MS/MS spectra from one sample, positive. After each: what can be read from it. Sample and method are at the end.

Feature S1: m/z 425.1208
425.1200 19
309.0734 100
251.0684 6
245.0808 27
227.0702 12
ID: Main product ions: 309.0734 C16H14NaO5+, 245.0808 C14H13O4+, 227.0702 C14H11O3+. Ion C21H22NaO8+, likely [M+Na]+ of C21H22O8; structure open. Confidence 0.99. Retention time: 527 s.
Possible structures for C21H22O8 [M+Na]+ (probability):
  0.45 CC(=O)OC1C(OC(=O)C2(C)OC2C)c2c(ccc3ccc(=O)oc23)OC1(C)C
  0.04 3'-Epoxyangeloyloxy-4'-acetoxy-3',4'-dihydroseselin, CC(=O)OC1c2c(ccc3ccc(=O)oc23)OC(C)(C)C1OC(=O)C1(C)OC1C
  0.51 none of these

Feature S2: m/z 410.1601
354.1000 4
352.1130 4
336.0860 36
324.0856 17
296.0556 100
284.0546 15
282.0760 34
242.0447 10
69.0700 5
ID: Main product ions: 336.0860 C19H14NO5+, 324.0856 C18H14NO5+, 296.0556 C16H10NO5+, 284.0546 C15H10NO5+, 282.0760 C16H12NO4+, 242.0447 C13H8NO4+. Formula only (level 4): C23H23NO6, [M+H]+. Retention time: 529 s.

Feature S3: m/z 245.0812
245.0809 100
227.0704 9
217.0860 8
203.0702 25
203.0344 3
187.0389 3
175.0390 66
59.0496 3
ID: Fragments: 227.0704 C14H11O3+, 203.0702 C12H11O3+, 175.0390 C10H7O3+. Ion formula C14H13O4+; adduct and structure open. Likely class: Coumarins and derivatives. Confidence 1.00. May be an in-source fragment of S1. Retention time: 530 s.

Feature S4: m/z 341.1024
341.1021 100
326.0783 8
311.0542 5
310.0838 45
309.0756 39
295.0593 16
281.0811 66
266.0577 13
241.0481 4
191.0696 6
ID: Main product ions: 309.0756 C18H13O5+, 295.0593 C17H11O5+, 281.0811 C17H13O4+, 191.0696 C11H11O3+. Ion formula C19H17O6+; adduct and structure open. Confidence 1.00. Retention time: 533 s.

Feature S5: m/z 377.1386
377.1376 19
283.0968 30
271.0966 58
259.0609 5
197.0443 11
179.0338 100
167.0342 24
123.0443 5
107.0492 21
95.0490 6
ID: Ion C23H21O5+, likely [M+H]+ of C23H20O5; structure open. Likely class: Diarylheptanoids. Confidence 0.98. Retention time: 534 s.

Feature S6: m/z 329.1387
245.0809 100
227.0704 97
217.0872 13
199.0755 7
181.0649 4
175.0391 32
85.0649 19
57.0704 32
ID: Peaks explained: 245.0809 C14H13O4+, 227.0704 C14H11O3+, 175.0391 C10H7O3+, 57.0704 C4H9+. Ion formula C19H21O5+; adduct and structure open. Confidence 1.00. Retention time: 534 s.

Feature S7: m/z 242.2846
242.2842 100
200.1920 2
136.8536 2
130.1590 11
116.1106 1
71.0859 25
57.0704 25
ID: Peaks explained: 130.1590 C8H20N+, 71.0859 C5H11+, 57.0704 C4H9+. Ion formula C16H36N+; adduct and structure open. Likely class: Organonitrogen compounds. Confidence 1.00. Retention time: 542 s.

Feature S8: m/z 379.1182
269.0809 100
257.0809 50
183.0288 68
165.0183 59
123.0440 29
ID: Fragment formulas: 269.0809 C16H13O4+, 257.0809 C15H13O4+, 183.0288 C8H7O5+, 165.0183 C8H5O4+, 123.0440 C7H7O2+. Level 2: 6-[(2,3-dihydroxyphenyl)methyl]-5,7-dihydroxy-2-phenyl-2,3-dihydrochromen-4-one | C22H18O6 | [M+H]+ | O=C1CC(c2ccccc2)Oc2cc(O)c(Cc3cccc(O)c3O)c(O)c21. Class: Phenylpropanoids and polyketides / Diarylheptanoids. Retention time: 543 s.

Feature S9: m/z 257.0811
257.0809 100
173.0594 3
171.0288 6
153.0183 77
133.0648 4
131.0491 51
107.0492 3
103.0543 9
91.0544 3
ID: Peaks explained: 173.0594 C11H9O2+, 153.0183 C7H5O4+, 131.0491 C9H7O+, 107.0492 C7H7O+, 103.0543 C8H7+. [M+H]+, C15H12O4, O=C1CC(c2ccccc2)Oc2cc(O)cc(O)c21, Pinocembrin [level 2]. Belongs to Phenylpropanoids and polyketides > Flavonoids. Possibly an in-source product of S8. Retention time: 545 s.

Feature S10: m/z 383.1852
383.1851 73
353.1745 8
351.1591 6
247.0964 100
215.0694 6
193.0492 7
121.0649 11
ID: Main product ions: 353.1745 C22H25O4+, 247.0964 C14H15O4+, 121.0649 C8H9O+. Ion formula C23H27O5+; adduct and structure open. Confidence 0.93. Retention time: 546 s.

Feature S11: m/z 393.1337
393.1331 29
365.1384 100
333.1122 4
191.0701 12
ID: Assigned ions: 365.1384 C22H21O5+, 191.0701 C11H11O3+. Ion formula C23H21O6+; adduct and structure open. Likely class: Isoflavonoids. Confidence 1.00. Retention time: 549 s.

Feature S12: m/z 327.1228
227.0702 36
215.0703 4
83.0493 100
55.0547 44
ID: Fragment formulas: 227.0702 C14H11O3+, 83.0493 C5H7O+, 55.0547 C4H7+. Ion formula C19H19O5+; adduct and structure open. Likely class: Coumarins and derivatives. Confidence 0.99. Retention time: 565 s.

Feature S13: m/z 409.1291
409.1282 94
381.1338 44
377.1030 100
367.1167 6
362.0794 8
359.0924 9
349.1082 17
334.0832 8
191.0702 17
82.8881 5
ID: Peaks explained: 381.1338 C22H21O6+, 377.1030 C22H17O6+, 349.1082 C21H17O5+. Ion formula C23H21O7+; adduct and structure open. Confidence 0.94. Retention time: 572 s.

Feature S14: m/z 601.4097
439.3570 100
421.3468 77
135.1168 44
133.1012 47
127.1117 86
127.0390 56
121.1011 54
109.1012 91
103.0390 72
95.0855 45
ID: Assigned ions: 439.3570 C30H47O2+, 109.1012 C8H13+. Ion formula C36H57O7+; adduct and structure open. Confidence 1.00. Retention time: 580 s.

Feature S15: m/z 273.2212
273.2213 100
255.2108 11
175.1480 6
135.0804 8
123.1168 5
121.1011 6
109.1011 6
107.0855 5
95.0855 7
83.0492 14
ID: Fragment formulas: 255.2108 C19H27+, 135.0804 C9H11O+, 95.0855 C7H11+, 83.0492 C5H7O+. Ion formula C19H29O+; adduct and structure open. Confidence 1.00. Retention time: 582 s.

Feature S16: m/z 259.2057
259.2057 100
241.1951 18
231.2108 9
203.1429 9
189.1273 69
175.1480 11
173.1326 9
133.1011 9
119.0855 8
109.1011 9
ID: Fragment formulas: 241.1951 C18H25+, 203.1429 C14H19O+, 189.1273 C13H17O+, 175.1480 C13H19+. Ion formula C18H27O+; adduct and structure open. Confidence 1.00. Retention time: 583 s.

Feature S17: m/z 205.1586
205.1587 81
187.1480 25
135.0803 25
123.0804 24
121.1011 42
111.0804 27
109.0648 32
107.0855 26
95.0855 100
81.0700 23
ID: Peaks explained: 121.1011 C9H13+, 111.0804 C7H11O+, 109.0648 C7H9O+, 95.0855 C7H11+. Ion formula C14H21O+; adduct and structure open. Confidence 1.00. Retention time: 583 s.

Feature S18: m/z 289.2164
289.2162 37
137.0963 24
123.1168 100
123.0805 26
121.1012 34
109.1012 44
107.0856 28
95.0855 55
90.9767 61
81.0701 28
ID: Fragment formulas: 123.1168 C9H15+, 121.1012 C9H13+, 109.1012 C8H13+, 95.0855 C7H11+. Ion formula C19H29O2+; adduct and structure open. Confidence 1.00. Retention time: 586 s.
Possible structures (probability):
  0.06 CC1=CCC(=O)C(C)=CC2C(CCCCC(=O)C1)C2(C)C as [M+H]+
  0.06 C=C(C=O)CCC1(C)C(C)CCC2(C)C(C)=CC(=O)CC21 as [M+H]+
  0.05 CC(CCC1=CC(=O)CC2C(C)(C)CCCC12C)CC(=O)O as [M+H-H2O]+
  0.04 C=C1CCC2C(C)(C)CCCC2(C)C1CC=C(C=O)C=O as [M+H]+
  0.79 none of these

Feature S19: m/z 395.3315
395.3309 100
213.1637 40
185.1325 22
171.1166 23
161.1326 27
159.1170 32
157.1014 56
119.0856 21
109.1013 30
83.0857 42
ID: Main product ions: 157.1014 C12H13+, 83.0857 C6H11+. Tentative composition C28H43O+. Likely class: Steroids and steroid derivatives. Confidence 0.84. Retention time: 588 s.
Possible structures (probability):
  0.11 1alpha-hydroxyvitamin D2, C=C1C(=CC=C2CCCC3(C)C2CCC3C(C)C=CC(C)C(C)C)CC(O)CC1O as [M+H-H2O]+
  0.07 C=C(C=CC(C)C1CCC2C3=CC=C4CC(O)CCC4(C)C3CCC21C)CCC as [M+H]+
  0.04 CC(C)=C(C)C=CC(C)C1CCC2C3=CC=C4CC(O)CCC4(C)C3CCC21C as [M+H]+
  0.78 none of these

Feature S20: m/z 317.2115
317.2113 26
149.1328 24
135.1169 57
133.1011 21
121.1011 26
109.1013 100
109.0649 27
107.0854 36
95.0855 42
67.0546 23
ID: Assigned ions: 135.1169 C10H15+, 109.1013 C8H13+. Ion C20H29O3+, likely [M+H]+ of C20H28O3; structure open. Confidence 0.84. Retention time: 592 s.
Possible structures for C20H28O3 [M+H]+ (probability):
  0.28 hydroxyretinoate, CC(C=CC1=C(C)C(O)CCC1(C)C)=CC=CC(C)=CC(=O)O
  0.07 CC1CCC2(C)C(C=O)=CCCC2C1(C)CCC1=CC(=O)OC1
  0.04 CC1=CCCC2C1(C)CCC(C)C2(CCc1ccoc1)C(=O)O
  0.03 CC1=CC(=O)OC1CC1(C)C(C)CCC2(C)C(C=O)=CCCC21
  0.58 none of these

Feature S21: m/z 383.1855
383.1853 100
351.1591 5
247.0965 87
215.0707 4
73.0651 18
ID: Fragment formulas: 351.1591 C22H23O4+, 247.0965 C14H15O4+, 215.0707 C13H11O3+, 73.0651 C4H9O+. Ion formula C23H27O5+; adduct and structure open. Confidence 0.93. Retention time: 602 s.

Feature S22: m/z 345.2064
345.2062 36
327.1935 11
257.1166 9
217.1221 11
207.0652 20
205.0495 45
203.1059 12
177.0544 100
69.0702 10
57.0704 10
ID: Fragments: 207.0652 C11H11O4+, 205.0495 C11H9O4+, 177.0544 C10H9O3+. Ion formula C21H29O4+; adduct and structure open. Confidence 0.99. Retention time: 625 s.

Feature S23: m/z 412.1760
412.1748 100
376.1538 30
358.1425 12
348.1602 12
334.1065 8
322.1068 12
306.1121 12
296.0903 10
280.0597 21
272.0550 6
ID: Assigned ions: 376.1538 C23H22NO4+, 348.1602 C22H22NO3+, 306.1121 C19H16NO3+, 280.0597 C16H10NO4+. Ion C23H26NO6+, likely [M+H]+ of C23H25NO6; structure open. Likely class: Quinolines and derivatives. Confidence 0.94. Retention time: 628 s.

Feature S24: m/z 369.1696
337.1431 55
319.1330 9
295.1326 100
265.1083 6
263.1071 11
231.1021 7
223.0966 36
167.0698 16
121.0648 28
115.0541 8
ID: Ion formula C22H25O5+; adduct and structure open. Confidence 0.99. Retention time: 632 s.

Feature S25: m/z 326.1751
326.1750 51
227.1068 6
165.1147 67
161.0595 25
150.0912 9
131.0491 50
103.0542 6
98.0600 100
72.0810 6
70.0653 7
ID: Fragment formulas: 161.0595 C10H9O2+, 150.0912 C9H12NO+, 131.0491 C9H7O+, 98.0600 C5H8NO+. Ion formula C20H24NO3+; adduct and structure open. Likely class: Benzodioxoles. Confidence 1.00. Retention time: 632 s.

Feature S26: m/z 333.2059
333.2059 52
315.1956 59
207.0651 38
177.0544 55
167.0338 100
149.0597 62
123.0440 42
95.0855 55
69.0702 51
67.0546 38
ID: The precursor loses H2O (water) to 315.1956. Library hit: 6,8-dihydroxy-3-(10-hydroxyundecyl)-3,4-dihydroisochromen-1-one; C20H30O5; [M+H-H2O]+; CC(O)CCCCCCCCCC1Cc2cc(O)cc(O)c2C(=O)O1. Chain isomers are possible. Retention time: 633 s.

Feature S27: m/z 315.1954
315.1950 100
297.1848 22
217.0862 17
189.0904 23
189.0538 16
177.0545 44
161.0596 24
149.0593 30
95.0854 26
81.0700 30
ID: Fragments: 177.0545 C10H9O3+, 149.0593 C9H9O2+, 95.0854 C7H11+, 81.0700 C6H9+. Ion formula C20H27O3+; adduct and structure open. Likely class: Benzene and substituted derivatives. Confidence 0.99. Possibly an in-source product of S26. Retention time: 634 s.

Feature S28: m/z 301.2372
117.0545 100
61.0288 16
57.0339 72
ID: Assigned ions: 117.0545 C5H9O3+, 57.0339 C3H5O+. Ion C17H33O4+, likely [M+H]+ of C17H32O4; structure open. Confidence 0.94. Retention time: 637 s.
Possible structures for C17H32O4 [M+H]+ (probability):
  0.12 CCCCCCCCCCCC1OCC2OCC(O)C2O1
  0.04 CCCCCCCCCCCC1OCC(COC(C)=O)O1 (in silico)
  0.84 none of these

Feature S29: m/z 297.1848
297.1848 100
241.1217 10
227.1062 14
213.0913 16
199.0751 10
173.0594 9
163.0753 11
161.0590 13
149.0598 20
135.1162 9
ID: Main product ions: 227.1062 C15H15O2+, 213.0913 C14H13O2+, 161.0590 C10H9O2+, 149.0598 C9H9O2+. Ion formula C20H25O2+; adduct and structure open. Confidence 0.99. Retention time: 637 s.

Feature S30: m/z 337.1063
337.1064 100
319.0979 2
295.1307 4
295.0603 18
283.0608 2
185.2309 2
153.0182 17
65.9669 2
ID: Peaks explained: 295.0603 C17H11O5+, 283.0608 C16H11O5+, 153.0182 C7H5O4+. Ion C20H17O5+, likely [M+H]+ of C20H16O5; structure open. Likely class: Isoflavonoids. Confidence 0.92. Retention time: 655 s.
Possible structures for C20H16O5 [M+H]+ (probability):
  0.41 Alpinumisoflavone, CC1(C)C=Cc2c(cc3occ(-c4ccc(O)cc4)c(=O)c3c2O)O1
  0.03 isoderrone, CC1(C)C=Cc2cc(-c3coc4cc(O)cc(O)c4c3=O)ccc2O1
  0.56 none of these

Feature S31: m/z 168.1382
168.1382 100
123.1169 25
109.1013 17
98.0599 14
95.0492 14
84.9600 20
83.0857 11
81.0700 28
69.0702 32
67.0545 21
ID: Peaks explained: 123.1169 C9H15+, 81.0700 C6H9+, 69.0702 C5H9+. Ion formula C10H18NO+; adduct and structure open. Confidence 1.00. Retention time: 656 s.

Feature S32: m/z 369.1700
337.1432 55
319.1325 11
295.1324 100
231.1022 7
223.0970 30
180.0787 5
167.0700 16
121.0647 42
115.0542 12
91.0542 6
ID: Ion formula C22H25O5+; adduct and structure open. Confidence 0.99. Retention time: 667 s.

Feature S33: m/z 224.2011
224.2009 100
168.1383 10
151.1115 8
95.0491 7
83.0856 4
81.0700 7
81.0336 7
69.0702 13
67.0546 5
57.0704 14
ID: Fragments: 168.1383 C10H18NO+, 151.1115 C10H15O+, 95.0491 C6H7O+, 81.0700 C6H9+, 69.0702 C5H9+, 57.0704 C4H9+. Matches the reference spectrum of Pellitorine. Formula C14H25NO, ion [M+H]+, structure C(CC)CCC=CC=CC(=O)NCC(C)C. Class: Lipids and lipid-like molecules > Fatty Acyls. Retention time: 667 s.

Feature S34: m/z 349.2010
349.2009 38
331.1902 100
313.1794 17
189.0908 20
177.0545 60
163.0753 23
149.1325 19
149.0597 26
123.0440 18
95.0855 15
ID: Main product ions: 331.1902 C20H27O4+, 189.0908 C12H13O2+, 177.0545 C10H9O3+, 163.0753 C10H11O2+, 149.1325 C11H17+, 149.0597 C9H9O2+. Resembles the [M+H]+ spectrum of Zeranol (CC1CCCC(O)CCCCCc2cc(O)cc(O)c2C(=O)O1, m/z 323.1853); the precursor differs by +C2H2. 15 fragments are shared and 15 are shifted. That gives C20H28O5 ([M+H]+). The link is tentative. Retention time: 670 s.

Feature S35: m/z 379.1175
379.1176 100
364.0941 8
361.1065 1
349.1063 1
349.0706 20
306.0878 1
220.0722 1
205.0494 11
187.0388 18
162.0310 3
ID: Neutral losses: H2O (water) to 361.1065. [M+H]+, C22H18O6, COc1cc2c(cc1-c1coc3c4c(ccc3c1=O)OC(C)(C)C=C4)OCO2, Jamaicin [level 2] Stereochemistry is not determined. Retention time: 672 s.

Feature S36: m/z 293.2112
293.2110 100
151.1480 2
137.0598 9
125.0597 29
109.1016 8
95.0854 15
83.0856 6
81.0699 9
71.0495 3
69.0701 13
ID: Fragment formulas: 125.0597 C7H9O2+, 95.0854 C7H11+, 69.0701 C5H9+. Ion formula C18H29O3+; adduct and structure open. Confidence 0.99. Retention time: 681 s.

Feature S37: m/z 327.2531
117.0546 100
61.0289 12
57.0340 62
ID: Main product ions: 117.0546 C5H9O3+, 61.0289 C2H5O2+, 57.0340 C3H5O+. Tentative composition C19H35O4+. Confidence 0.72. Retention time: 690 s.

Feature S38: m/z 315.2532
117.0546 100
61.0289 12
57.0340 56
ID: Tentative composition C18H35O4+. May be an in-source fragment. Confidence 0.86. Retention time: 690 s.

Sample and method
Mass spectrometer: Q Exactive
Preparation in this study: Natural product library plates analysed by LC-MS/MS, Q Exactive, positive ionisation mode.
Sample metadata: material: natural product library plate; method: Q Exactive, positive mode
Data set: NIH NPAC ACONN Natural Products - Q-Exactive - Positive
Keywords: Natural Products
Repository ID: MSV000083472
